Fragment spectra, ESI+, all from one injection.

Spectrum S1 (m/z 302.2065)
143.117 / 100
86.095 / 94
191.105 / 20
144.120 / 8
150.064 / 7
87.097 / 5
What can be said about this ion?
C14H28N3O4+; most likely C14H27N3O4 as [M+H]+. No structure assigned. RT = 175 s.
Peaks: 86.095: C5H12N+ | 143.117: C7H15N2O+ | 191.105: C12H15O2+
Possible structures for C14H27N3O4 [M+H]+ (probability): 17% Gly-Ile-Ile, CCC(C)C(NC(=O)C(NC(=O)CN)C(C)CC)C(=O)O | 5% Gly-Leu-Ile, CCC(C)C(NC(=O)C(CC(C)C)NC(=O)CN)C(=O)O | 4% Gly-Ile-Leu, CCC(C)C(NC(=O)CN)C(=O)NC(CC(C)C)C(=O)O | 74% none of these

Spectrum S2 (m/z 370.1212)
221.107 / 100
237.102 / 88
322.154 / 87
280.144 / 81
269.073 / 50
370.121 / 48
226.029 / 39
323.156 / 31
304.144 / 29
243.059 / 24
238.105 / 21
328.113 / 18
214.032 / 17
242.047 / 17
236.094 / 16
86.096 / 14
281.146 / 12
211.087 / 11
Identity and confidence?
Level 4: C16H20FN3O4S | [M+H]+. RT = 190 s.
Peaks: 86.096: C5H12N+ | 211.087: C10H12FN2O2+ | 214.032: C9H9FNO2S+ | 236.094: C9H18NO4S+ | 242.047: C10H12NO4S+ | 243.059: C10H12FN2O2S+ | 280.144: C14H19FN3O2+ | 304.144: C16H19FN3O2+ | 322.154: C16H21FN3O3+ | 370.121: precursor

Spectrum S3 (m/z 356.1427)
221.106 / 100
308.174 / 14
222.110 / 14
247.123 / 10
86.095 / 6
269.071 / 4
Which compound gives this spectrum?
C19H22N3O2S+; most likely C19H21N3O2S as [M+H]+. No structure assigned. Likely class: Benzothiazepines. RT = 200 s.
Peaks: 86.095: C5H12N+ | 221.106: C15H13N2+ | 308.174: C19H22N3O+
Possible structures for C19H21N3O2S [M+H]+ (probability): 22% O=S1c2ccccc2N=C(N2CCN(CCO)CC2)c2ccccc21 (in silico) | 78% none of these

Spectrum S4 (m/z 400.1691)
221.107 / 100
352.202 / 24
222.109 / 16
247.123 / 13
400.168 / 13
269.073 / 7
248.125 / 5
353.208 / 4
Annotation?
Neutral formula C21H25N3O3S ([M+H]+); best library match Quetiapine Sulfoxide, SMILES [O-][S+]1c2ccccc2N=C(N2CCN(CCOCCO)CC2)c2ccccc21. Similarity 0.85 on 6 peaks. RT = 205 s.
Peaks: 269.073: C15H13N2OS+ | 400.168: precursor

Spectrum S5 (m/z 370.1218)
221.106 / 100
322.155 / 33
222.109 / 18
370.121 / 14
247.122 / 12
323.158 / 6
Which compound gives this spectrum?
C19H20N3O3S+; most likely C19H19N3O3S as [M+H]+. No structure assigned. RT = 207 s.
Peaks: 221.106: C15H13N2+ | 247.122: C17H15N2+ | 370.121: precursor
Possible structures for C19H19N3O3S [M+H]+ (probability): 22% O=C(O)CN1CCN(C2=Nc3ccccc3S(=O)c3ccccc32)CC1 (in silico) | 78% none of these

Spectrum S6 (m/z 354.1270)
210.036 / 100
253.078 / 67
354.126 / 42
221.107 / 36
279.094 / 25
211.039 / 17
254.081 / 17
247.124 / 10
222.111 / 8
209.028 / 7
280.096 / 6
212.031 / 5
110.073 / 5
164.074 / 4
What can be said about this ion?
C19H20N3O2S+; most likely C19H19N3O2S as [M+H]+. No structure assigned. RT = 223 s.
Peaks: 210.036: C13H8NS+ | 221.107: C15H13N2+ | 253.078: C15H13N2S+ | 279.094: C17H15N2S+ | 354.126: precursor
Possible structures for C19H19N3O2S [M+H]+ (probability): 21% O=C(O)CN1CCN(C2=Nc3ccccc3Sc3ccccc32)CC1 (in silico) | 79% none of these

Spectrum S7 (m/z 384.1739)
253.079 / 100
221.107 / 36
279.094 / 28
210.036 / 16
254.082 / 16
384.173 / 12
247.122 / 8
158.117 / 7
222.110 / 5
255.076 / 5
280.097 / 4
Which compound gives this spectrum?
Level 2: Quetiapine | C21H25N3O2S | [M+H]+ | OCCOCCN1CCN(C2=Nc3ccccc3Sc3ccccc32)CC1. RT = 232 s.
Peaks: 158.117: C8H16NO2+ | 210.036: C13H8NS+ (piece *C1=Nc2ccccc2Sc2ccccc21) | 221.107: C15H13N2+ | 247.122: C17H15N2+ | 253.079: C15H13N2S+ | 279.094: C17H15N2S+ | 384.173: precursor

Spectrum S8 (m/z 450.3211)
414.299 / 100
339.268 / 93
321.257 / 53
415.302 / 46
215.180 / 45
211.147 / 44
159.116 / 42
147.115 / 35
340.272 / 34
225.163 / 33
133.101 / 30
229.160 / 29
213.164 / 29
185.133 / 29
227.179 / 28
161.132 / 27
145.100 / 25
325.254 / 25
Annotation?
Putatively glycodeoxycholic acid (C26H43NO5, [M+H]+): CC(CCC(=O)NCC(=O)O)C1CCC2C3CCC4CC(O)CCC4(C)C3CC(O)C12C. RT = 322 s.
Peaks: 133.101: C10H13+ | 145.100: C11H13+ | 159.116: C12H15+ | 161.132: C12H17+ | 211.147: C16H19+ | 225.163: C17H21+ | 321.257: C24H33+ | 339.268: C24H35O+ | 414.299: C26H40NO3+

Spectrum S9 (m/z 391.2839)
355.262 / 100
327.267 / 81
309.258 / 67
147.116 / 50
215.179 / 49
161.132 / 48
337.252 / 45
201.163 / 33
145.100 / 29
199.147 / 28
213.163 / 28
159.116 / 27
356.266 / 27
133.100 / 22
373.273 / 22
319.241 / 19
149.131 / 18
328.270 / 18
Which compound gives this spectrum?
[M+H]+, C24H38O4, CC(CCC(=O)O)C1CCC2C3CCC4CC(O)CCC4(C)C3CC(=O)C12C, 12-Ketolithocholic acid [level 2]. RT = 325 s.
Peaks: 133.100: C10H13+ | 145.100: C11H13+ | 147.116: C11H15+ | 149.131: C11H17+ | 159.116: C12H15+ | 161.132: C12H17+ | 199.147: C15H19+ | 201.163: C15H21+ | 213.163: C16H21+ | 215.179: C16H23+ | 319.241: C24H31+ | 327.267: C23H35O+ | 355.262: C24H35O2+

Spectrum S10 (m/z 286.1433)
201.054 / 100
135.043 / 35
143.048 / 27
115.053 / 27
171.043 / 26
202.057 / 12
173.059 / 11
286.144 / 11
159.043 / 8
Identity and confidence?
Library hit: Piperine; C17H19NO3; [M+H]+; N1(C(=O)C=CC=Cc2ccc3c(c2)OCO3)CCCCC1. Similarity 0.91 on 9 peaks. RT = 330 s.
Peaks: 115.053: C9H7+ | 135.043: C8H7O2+ | 143.048: C10H7O+ | 159.043: C10H7O2+ | 171.043: C11H7O2+ | 173.059: C11H9O2+ (piece *C=CC=Cc1ccc2c(c1)OCO2) | 201.054: C12H9O3+ (piece *C(=O)C=CC=Cc1ccc2c(c1)OCO2) | 286.144: precursor

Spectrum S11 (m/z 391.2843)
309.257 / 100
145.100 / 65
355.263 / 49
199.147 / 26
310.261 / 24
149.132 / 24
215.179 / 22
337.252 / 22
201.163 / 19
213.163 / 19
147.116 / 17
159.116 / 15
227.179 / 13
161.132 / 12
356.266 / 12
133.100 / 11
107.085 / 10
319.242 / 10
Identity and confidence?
[M+H]+, C24H38O4, CC(CCC(=O)O)C1CCC2C3CCC4CC(O)CCC4(C)C3CC(=O)C12C, 12-Ketolithocholic acid [level 2]. RT = 337 s.
Peaks: 107.085: C8H11+ | 133.100: C10H13+ | 145.100: C11H13+ | 147.116: C11H15+ | 149.132: C11H17+ | 159.116: C12H15+ | 161.132: C12H17+ | 199.147: C15H19+ | 201.163: C15H21+ | 213.163: C16H21+ | 215.179: C16H23+ | 227.179: C17H23+

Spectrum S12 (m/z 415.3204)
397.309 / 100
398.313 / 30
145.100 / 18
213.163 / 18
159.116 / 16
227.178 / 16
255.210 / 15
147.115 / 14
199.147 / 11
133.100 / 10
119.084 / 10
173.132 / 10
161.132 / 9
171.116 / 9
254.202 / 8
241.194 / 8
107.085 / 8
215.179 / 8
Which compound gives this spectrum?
trihydroxycholestanoic acid, C27H46O5, [M+H-2H2O]+, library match (level 2). SMILES CC(CCCC(C)C1CCC2C3C(O)CC4CC(O)CCC4(C)C3CC(O)C12C)C(=O)O. RT = 361 s.
Peaks: 107.085: C8H11+ | 119.084: C9H11+ | 133.100: C10H13+ | 145.100: C11H13+ | 147.115: C11H15+ | 159.116: C12H15+ | 161.132: C12H17+ | 171.116: C13H15+ | 173.132: C13H17+ | 199.147: C15H19+ | 213.163: C16H21+ | 227.178: C17H23+ | 241.194: C18H25+ | 255.210: C19H27+ | 397.309: C27H41O2+

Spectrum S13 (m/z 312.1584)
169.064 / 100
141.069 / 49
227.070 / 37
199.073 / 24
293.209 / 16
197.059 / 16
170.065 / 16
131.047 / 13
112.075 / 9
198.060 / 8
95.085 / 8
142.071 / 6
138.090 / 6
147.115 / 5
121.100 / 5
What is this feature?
The ion is C19H22NO3+. Likely class: Benzodioxoles. RT = 361 s.
Peaks: 95.085: C7H11+ | 112.075: C6H10NO+ | 121.100: C9H13+ | 131.047: C9H7O+ | 138.090: C8H12NO+ | 141.069: C11H9+ | 147.115: C11H15+ | 169.064: C12H9O+ | 197.059: C13H9O2+

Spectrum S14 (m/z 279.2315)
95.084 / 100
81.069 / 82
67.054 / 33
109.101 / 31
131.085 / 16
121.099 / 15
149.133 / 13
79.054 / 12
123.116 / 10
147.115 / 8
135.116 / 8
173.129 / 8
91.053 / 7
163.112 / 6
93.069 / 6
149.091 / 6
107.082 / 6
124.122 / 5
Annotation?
The ion is C18H31O2+. RT = 385 s.
Peaks: 67.054: C5H7+ | 79.054: C6H7+ | 81.069: C6H9+ | 91.053: C7H7+ | 93.069: C7H9+ | 95.084: C7H11+ | 109.101: C8H13+ | 123.116: C9H15+ | 131.085: C10H11+ | 135.116: C10H15+ | 147.115: C11H15+

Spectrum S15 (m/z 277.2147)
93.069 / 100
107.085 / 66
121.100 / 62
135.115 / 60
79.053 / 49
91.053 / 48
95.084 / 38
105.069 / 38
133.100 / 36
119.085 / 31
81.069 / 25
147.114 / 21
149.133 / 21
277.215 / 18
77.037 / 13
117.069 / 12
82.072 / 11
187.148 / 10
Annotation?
The ion is C18H29O2+. RT = 391 s.
Peaks: 77.037: C6H5+ | 79.053: C6H7+ | 81.069: C6H9+ | 91.053: C7H7+ | 93.069: C7H9+ | 95.084: C7H11+ | 105.069: C8H9+ | 107.085: C8H11+ | 117.069: C9H9+ | 119.085: C9H11+ | 121.100: C9H13+ | 133.100: C10H13+ | 187.148: C14H19+ | 277.215: precursor

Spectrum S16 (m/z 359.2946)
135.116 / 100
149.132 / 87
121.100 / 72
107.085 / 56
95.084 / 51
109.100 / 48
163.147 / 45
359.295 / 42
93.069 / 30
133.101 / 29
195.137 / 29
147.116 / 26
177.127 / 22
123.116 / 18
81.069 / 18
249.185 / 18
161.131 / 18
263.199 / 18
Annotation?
The ion is C24H39O2+. RT = 410 s.
Peaks: 81.069: C6H9+ | 93.069: C7H9+ | 95.084: C7H11+ | 107.085: C8H11+ | 109.100: C8H13+ | 121.100: C9H13+ | 123.116: C9H15+ | 133.101: C10H13+ | 135.116: C10H15+ | 147.116: C11H15+ | 149.132: C11H17+ | 161.131: C12H17+ | 163.147: C12H19+ | 177.127: C12H17O+ | 195.137: C12H19O2+ | 263.199: C17H27O2+ | 359.295: precursor

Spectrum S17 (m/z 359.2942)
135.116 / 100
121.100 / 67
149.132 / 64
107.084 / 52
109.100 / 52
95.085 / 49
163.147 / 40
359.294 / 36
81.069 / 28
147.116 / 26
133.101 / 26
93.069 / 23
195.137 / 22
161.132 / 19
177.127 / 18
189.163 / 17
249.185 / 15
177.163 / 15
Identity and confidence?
The ion is C24H39O2+. Likely class: Steroids and steroid derivatives. RT = 411 s.
Peaks: 81.069: C6H9+ | 93.069: C7H9+ | 95.085: C7H11+ | 107.084: C8H11+ | 109.100: C8H13+ | 121.100: C9H13+ | 133.101: C10H13+ | 135.116: C10H15+ | 147.116: C11H15+ | 149.132: C11H17+ | 161.132: C12H17+ | 163.147: C12H19+ | 177.127: C12H17O+ | 177.163: C13H21+ | 189.163: C14H21+ | 195.137: C12H19O2+ | 359.294: precursor

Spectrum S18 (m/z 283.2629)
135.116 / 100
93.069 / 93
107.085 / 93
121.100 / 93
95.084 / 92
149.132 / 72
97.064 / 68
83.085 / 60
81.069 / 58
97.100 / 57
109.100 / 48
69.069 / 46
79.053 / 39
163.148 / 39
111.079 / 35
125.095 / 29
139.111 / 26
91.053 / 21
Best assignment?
The ion is C18H35O2+. Likely class: Fatty Acyls. RT = 423 s.
Peaks: 69.069: C5H9+ | 79.053: C6H7+ | 81.069: C6H9+ | 83.085: C6H11+ | 91.053: C7H7+ | 93.069: C7H9+ | 95.084: C7H11+ | 97.064: C6H9O+ | 97.100: C7H13+ | 107.085: C8H11+ | 109.100: C8H13+ | 111.079: C7H11O+ | 121.100: C9H13+ | 125.095: C8H13O+ | 135.116: C10H15+ | 139.111: C9H15O+ | 149.132: C11H17+

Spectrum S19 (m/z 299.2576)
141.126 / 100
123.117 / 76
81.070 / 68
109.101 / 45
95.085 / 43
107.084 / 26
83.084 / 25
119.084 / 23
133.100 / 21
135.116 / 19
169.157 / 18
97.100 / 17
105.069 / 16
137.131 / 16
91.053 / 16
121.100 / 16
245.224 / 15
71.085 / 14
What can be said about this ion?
The ion is C18H35O3+. RT = 431 s.
Peaks: 71.085: C5H11+ | 81.070: C6H9+ | 83.084: C6H11+ | 91.053: C7H7+ | 95.085: C7H11+ | 97.100: C7H13+ | 105.069: C8H9+ | 107.084: C8H11+ | 109.101: C8H13+ | 119.084: C9H11+ | 121.100: C9H13+ | 123.117: C9H15+ | 133.100: C10H13+ | 135.116: C10H15+ | 137.131: C10H17+ | 141.126: C9H17O+ | 169.157: C11H21O+ | 245.224: C18H29+

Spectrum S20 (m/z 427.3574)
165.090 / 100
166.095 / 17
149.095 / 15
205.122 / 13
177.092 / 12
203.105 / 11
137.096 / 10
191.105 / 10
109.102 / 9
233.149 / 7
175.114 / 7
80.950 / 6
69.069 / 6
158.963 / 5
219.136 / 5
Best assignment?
The ion is C29H47O2+. Likely class: Prenol lipids. RT = 487 s.
Peaks: 69.069: C5H9+ | 137.096: C9H13O+ | 149.095: C10H13O+ | 165.090: C10H13O2+ | 191.105: C12H15O2+ | 203.105: C13H15O2+ | 205.122: C13H17O2+ | 219.136: C14H19O2+
Possible structures for C29H46O2 [M+H]+ (probability): 48% CC(C)=CCCC(C)=CCCC(C)CCCC1(C)CCc2c(C)c(O)c(C)c(C)c2O1 | 52% none of these

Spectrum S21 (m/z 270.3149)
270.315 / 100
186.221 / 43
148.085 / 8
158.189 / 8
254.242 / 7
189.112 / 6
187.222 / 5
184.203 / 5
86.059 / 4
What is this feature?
The ion is C18H40N+. RT = 730 s.
Peaks: 158.189: C10H24N+ | 186.221: C12H28N+ | 270.315: precursor

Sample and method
Organism: Homo sapiens
Acquired on: maXis
Preparation in this study: Feces extracted in 50% MeOH with sulfamethazine, diluted 10x, C18 reversed-phase UHPLC on a Bruker maXis Impact QTOF.
Treatment: no buffer
Extract: 50% methanol
Material: feces
Clinical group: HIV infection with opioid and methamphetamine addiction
Method: C18 RP-UHPLC, Bruker maXis Impact
Study: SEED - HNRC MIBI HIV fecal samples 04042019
